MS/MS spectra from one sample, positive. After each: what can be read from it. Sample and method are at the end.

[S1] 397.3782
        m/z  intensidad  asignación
   149.0227           2
   197.2011          15 C12H25N2+
   198.1853          65 C12H24NO+ loss of C12H25NO
   215.2121          15 C12H27N2O+ loss of C12H22O
   225.2326          18 C14H29N2+ loss of C10H20O2
   226.2167          76 C14H28NO+ loss of C10H21NO
   243.2434          18 C14H31N2O+ loss of C10H18O
   254.2467           2
   379.3699           2
   397.3797         100 precursor
C24H49N2O2+; most likely C24H48N2O2 as [M+H]+. No structure assigned. Retention time: 3.4 min.
Structure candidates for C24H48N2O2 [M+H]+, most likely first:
- CCCCCCCCCCCC(=O)NCCNC(=O)CCCCCCCCC (in silico): 0.21
- not listed: 0.79

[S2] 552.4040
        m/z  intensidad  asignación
   104.1066           3  C5H14NO+
   124.9998           1  C2H6O4P+
   184.0725          19 C5H15NO4P+
   195.0328           1
   358.3273           2
   369.3419           1
   410.0305           1
   411.3446          14
   432.2473           2
   475.3182           1
   492.2399           1
   534.3923           9 C28H57NO6P+ loss of H2O
   550.6318           1
   552.4007         100 precursor
LPC 20:0, C28H58NO7P, [M+H]+; lysophosphatidylcholine by its class-specific fragments. The spectrum gives chain length, not branching or attachment site. Retention time: 3.5 min.

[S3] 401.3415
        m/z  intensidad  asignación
    95.0860           2    C7H11+
   109.1018           2
   123.1176           1
   133.1014           1
   135.1181           1
   145.0999           1
   149.1318           1
   157.1023           3   C12H13+
   161.0984           1
   175.1106           3
   177.1261           2
   189.1287           1
   207.2218           1
   219.2127           1
   289.0733           4
   311.2961           1
   315.2625           2
   355.3336           1
   365.3198           4 C27H41+ loss of 2 H2O
   383.3305          50 C27H43O+ loss of H2O
   384.3247           1
   401.3422         100 precursor
Ion formula C27H45O2+; adduct and structure open. Retention time: 3.5 min.

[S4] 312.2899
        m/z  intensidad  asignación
    55.0584           1
    56.0510           2
    57.0707           2     C4H9+
    71.0886           1
    85.1040           1
    88.0769           6  C4H10NO+
   102.0559           1  C4H8NO2+
   118.0854           7
   137.0954           1
   183.1041           1
   193.1245           1
   195.0379           2
   195.1775           1
   221.1196           2
   239.1280           2
   284.2946          24 C18H38NO+ loss of CO
   295.1872           4
   295.2233           1
   312.2906         100 precursor
Ion formula C19H38NO2+; adduct and structure open. Retention time: 3.6 min.

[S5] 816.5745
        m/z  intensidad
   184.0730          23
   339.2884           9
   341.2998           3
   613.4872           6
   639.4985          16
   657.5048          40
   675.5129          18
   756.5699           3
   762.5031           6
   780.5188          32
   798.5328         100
Unknown. Retention time: 3.7 min.

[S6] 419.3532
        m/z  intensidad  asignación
    71.0862           4    C5H11+
    95.0849           4
   105.0690           3
   131.0894           5
   133.1012           4   C10H13+
   135.1183           4
   137.0919           3
   142.0773           3
   145.1015           6   C11H13+
   149.0227          13
   149.1230           2
   157.1030           8
   159.1184           4
   171.1181           3
   173.1338           8   C13H17+
   175.1129           2
   193.1949           3
   229.1617           2
   253.1924           5
   257.2275           3
   271.2484           3
   281.2267           5
   289.2630           6
   314.2749           4
   323.2693           3
   355.3334           8
   365.3202          85 C27H41+ loss of 3 H2O
   382.1173           2
   383.3333         100 C27H43O+ loss of 2 H2O
   384.2990           7
   384.3227           2
   384.3421           6
   401.3291           2
   401.3526          16
   402.3462           2
   419.3523          15 precursor
C27H47O3+; most likely C27H46O3 as [M+H]+. No structure assigned. Retention time: 4.1 min.

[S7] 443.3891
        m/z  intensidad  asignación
    59.0693           3
    81.0697           8     C6H9+
   109.1022          15    C8H13+
   121.0991           8
   123.1164          10    C9H15+
   133.1069          19
   135.1235           3
   137.1390           8
   147.1173           9   C11H15+
   149.1325           4   C11H17+
   161.1318          11   C12H17+
   173.1461           6
   177.1648           4   C13H21+
   187.1483           9   C14H19+
   191.1752           6
   201.1624           4
   203.1791           4   C15H23+
   217.1939           3
   251.2026           7 C16H27O2+ loss of C14H24
   304.2887           5
   322.9699           5
   341.2280           8
   383.3300          14 C27H43O+ loss of C3H8O
   407.3711          29
   425.3772          56 C30H49O+ loss of H2O
   426.3420          12
   443.3893         100 precursor
Ion formula C30H51O2+; adduct and structure open. Retention time: 4.1 min.

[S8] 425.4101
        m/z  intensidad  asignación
   198.1854           6 C12H24NO+
   225.2330          28 C14H29N2+
   226.2172         100 C14H28NO+ loss of C12H25NO
   243.2438          26 C14H31N2O+ loss of C12H22O
   254.2481           7 C16H32NO+ loss of C10H21NO
   407.4024           2
   425.4114          77 precursor
Ion formula C26H53N2O2+; adduct and structure open. Likely class: Fatty Acyls. Retention time: 4.2 min.

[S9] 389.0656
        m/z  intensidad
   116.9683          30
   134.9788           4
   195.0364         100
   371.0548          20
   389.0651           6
No annotation. Retention time: 4.5 min.

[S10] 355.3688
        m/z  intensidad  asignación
    55.0571           4
    57.0723           5
    69.0716           7
    71.0873           3
    81.0713           4
    83.0869           8
    95.0865           5    C7H11+
    97.1017           7    C7H13+
   100.0768           3
   107.0860           2
   109.1018           4
   111.0814           3
   111.1176           4
   114.0924           3
   121.1012           6    C9H13+
   123.1172           3
   125.0963           3
   128.1069           3
   135.1169           9   C10H15+
   139.1113           4
   142.1227           3
   149.1324           7   C11H17+
   163.1482           5 C12H19+ loss of C10H28N2O
   177.1635           3
   184.1692           2
   212.2012           3
   226.2157           3
   240.2317           3
   254.2482           3
   268.2646           3
   282.2790           3
   303.3050          25
   321.3155          42
   337.2661           3
   338.3419         100 C22H44NO+ loss of NH3
   355.3676           3 precursor
Ion formula probably C22H47N2O+. Retention time: 4.6 min.

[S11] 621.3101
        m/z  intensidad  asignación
   131.0901           1
   184.0764           1
   195.0369           3
   215.1396           2
   223.0536           6
   241.1907           2
   271.2055           5  C19H27O+
   279.1125           5 C8H25O6P2+
   285.9660           1
   297.1198           1
   335.1780           6
   397.0569           2
   433.1552           2 C19H31O7P2+ loss of C14H20
   453.1196          11
   453.1582           1
   480.4253           1
   509.1847          31 C25H35O7P2+ loss of C8H16
   519.3447           1
   522.4118           1
   526.2187           1
   538.2448           1
   556.2623           2
   565.2487          21 C29H43O7P2+ loss of C4H8
   612.8745           1
   619.3250           1
   619.3659           1
   621.3082         100 precursor
C33H51O7P2+; most likely C33H50O7P2 as [M+H]+. No structure assigned. Retention time: 4.8 min.
Structure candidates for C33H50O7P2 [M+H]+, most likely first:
- CC(C)(C)c1ccc(OP2OCC3(CO2)COP(=O)(Oc2ccc(C(C)(C)C)cc2C(C)(C)C)OC3)c(C(C)(C)C)c1: 0.30
- CC(C)(C)c1ccc(OP2(=O)OCC3(CO2)COP(=O)(c2ccc(C(C)(C)C)cc2C(C)(C)C)OC3)c(C(C)(C)C)c1 (in silico): 0.04
- not listed: 0.66

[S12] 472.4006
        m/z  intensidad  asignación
    99.0808           3
   117.0877           4
   173.1182          28  C9H17O3+
   201.1494           4
   227.1579           3
   265.2484           5
   285.2477           8
   311.2567          13 C19H35O3+ loss of C8H19NO2
   325.2670           3
   339.2890          65 C21H39O3+ loss of C6H15NO2
   437.2398           3
   437.3603         100
   455.3549           4
   455.3814           2
   455.4122           4
   472.4012          11 precursor
Level 3: DG 6:0_18:1 | C27H50O5 | [M+NH4]+. Retention time: 5.0 min.

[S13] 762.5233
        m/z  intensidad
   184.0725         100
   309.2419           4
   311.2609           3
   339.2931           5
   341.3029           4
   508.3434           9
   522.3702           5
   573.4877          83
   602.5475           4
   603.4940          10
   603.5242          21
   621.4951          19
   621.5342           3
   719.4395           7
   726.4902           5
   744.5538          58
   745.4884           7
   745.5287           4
No confident match or formula. Retention time: 5.0 min.

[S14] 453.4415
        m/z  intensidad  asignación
   198.1854           2
   225.2328          17 C14H29N2+
   226.2168          59 C14H28NO+
   243.2428          16 C14H31N2O+
   253.2637          18 C16H33N2+
   254.2481          64 C16H32NO+ loss of C12H25NO
   271.2747          17 C16H35N2O+ loss of C12H22O
   282.2789           3 C18H36NO+ loss of C10H21NO
   435.4274           1
   453.4424         100 precursor
C28H57N2O2+; most likely C28H56N2O2 as [M+H]+. No structure assigned. Retention time: 5.1 min.
Structure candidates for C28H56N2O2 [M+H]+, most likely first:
- CCCCCCCCCCCCCC(=O)NCCNC(=O)CCCCCCCCCCC (in silico): 0.18
- N-[4-(dodecanoylamino)butyl]dodecanamide, CCCCCCCCCCCC(=O)NCCCCNC(=O)CCCCCCCCCCC: 0.03
- not listed: 0.79

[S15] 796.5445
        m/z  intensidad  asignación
   184.0735           4
   339.2878           1
   611.5046           1
   611.5297           1
   613.4817          17
   637.5077           1
   655.4953           2
   655.5306           1
   737.4741          21 C39H71NaO9P+ loss of C3H9N
   778.5293           4
   794.0320           1
   796.5471         100 precursor
Ion formula C42H80NNaO9P+; adduct and structure open. Likely class: Glycerophospholipids. Retention time: 5.1 min.

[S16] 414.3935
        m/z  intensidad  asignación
    57.0729           1
    88.0757           1
   171.1378          20 C10H19O2+
   233.9846           1
   270.2796          24 C17H36NO+ loss of C8H16O2
   271.1554           1
   293.0065           1
   294.0086           1
   337.2742           1
   397.3290           1
   414.3942         100 precursor
Ion formula C25H52NO3+; adduct and structure open. Retention time: 5.1 min.

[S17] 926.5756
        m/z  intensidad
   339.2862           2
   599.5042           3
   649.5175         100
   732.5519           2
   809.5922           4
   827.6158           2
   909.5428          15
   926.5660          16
Level 3: PI 40:7 | C49H81O13P | [M+NH4]+. Retention time: 5.3 min.

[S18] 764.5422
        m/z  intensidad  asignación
   184.0739           7
   339.2901           6 C21H39O3+
   575.5041         100 C37H67O4+ loss of C3H12NO6P
   623.5030          17 C34H72O7P+ loss of C6H7NO3
   747.5143           7 C40H76O10P+ loss of NH3
Level 3: PG 34:2 | C40H75O10P | [M+NH4]+. Retention time: 5.4 min.

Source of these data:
Organism or sample type: Homo sapiens
Method: positive mode QTOF
Material: cultured liver cells
Strain: Huh-7
Project: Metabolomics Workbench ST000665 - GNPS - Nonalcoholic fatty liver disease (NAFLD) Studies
